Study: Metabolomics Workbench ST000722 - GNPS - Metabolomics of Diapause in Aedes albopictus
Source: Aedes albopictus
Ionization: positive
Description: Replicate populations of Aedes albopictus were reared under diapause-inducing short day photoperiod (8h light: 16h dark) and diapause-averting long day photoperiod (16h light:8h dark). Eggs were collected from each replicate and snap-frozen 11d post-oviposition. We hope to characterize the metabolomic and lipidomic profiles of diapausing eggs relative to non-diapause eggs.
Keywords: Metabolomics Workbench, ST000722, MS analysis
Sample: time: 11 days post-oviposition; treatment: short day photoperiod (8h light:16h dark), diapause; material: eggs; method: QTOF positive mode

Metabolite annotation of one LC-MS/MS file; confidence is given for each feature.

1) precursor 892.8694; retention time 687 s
88.113	1
549.493	1
563.540	12	C37H71O3+
577.518	8
591.572	13	C39H75O3+
592.544	1
593.584	60	C39H77O3+
605.552	9
619.600	20	C41H79O3+
621.615	36	C41H81O3+
647.631	1
827.668	1
857.710	1
875.723	1
875.850	11
892.859	100	precursor
-> Tentative composition C57H114NO5+.

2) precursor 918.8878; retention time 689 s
59.062	1
88.112	2
561.530	1
575.505	4
589.554	23	C39H73O3+
603.535	5
613.891	1
617.583	2
619.600	49	C41H79O3+
621.617	64	C41H81O3+
631.567	9
645.616	3	C43H81O3+
647.635	14	C43H83O3+
901.860	10	C59H113O5+
901.937	1
918.875	100	precursor
-> Tentative composition C59H116NO5+.

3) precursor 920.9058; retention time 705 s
88.112	4
535.505	2
549.487	2
563.537	14	C37H71O3+
575.501	4
577.516	11
591.573	17	C39H75O3+
599.500	2
601.521	3
605.552	4
619.600	8	C41H79O3+
621.619	100	C41H81O3+
633.580	11
647.634	34	C43H83O3+
649.651	38	C43H85O3+
885.791	2
903.877	19	C59H115O5+
-> Tentative composition C59H118NO5+.

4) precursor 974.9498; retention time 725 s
589.557	27	C39H73O3+
603.531	3
617.594	3
675.665	21	C45H87O3+
677.680	73	C45H89O3+
687.630	12
703.702	2
957.919	9	C63H121O5+
974.945	100	precursor
-> Tentative composition C63H124NO5+.

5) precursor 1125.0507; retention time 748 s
547.475	4
549.487	3
575.504	5
577.516	1
603.538	2
823.754	1
825.770	11	C55H101O4+
827.790	1
851.789	4
853.800	17	C57H105O4+
879.819	1
881.841	1
1108.025	3	C73H135O6+
1121.471	1
1125.055	100	precursor
-> Ion formula C73H138NO6+; adduct and structure open. Likely class: Glycerolipids.
